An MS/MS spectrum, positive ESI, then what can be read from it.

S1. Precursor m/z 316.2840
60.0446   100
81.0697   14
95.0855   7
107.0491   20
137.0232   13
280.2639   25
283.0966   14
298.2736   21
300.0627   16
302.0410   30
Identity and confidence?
C18H38NO3+; most likely C18H37NO3 as [M+H]+. No structure assigned. (p = 0.96). RT = 585 s

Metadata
Listed for the study as a whole: Bacteria, Fungi
Mass spectrometer: Q Exactive Plus
Sample metadata: method: reverse phase LC-MS/MS, Q Exactive Plus; material: wood shavings extract; extract: 50% methanol soak
Title: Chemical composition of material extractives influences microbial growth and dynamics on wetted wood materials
Tags: metabolomics, built environment, wood
Repository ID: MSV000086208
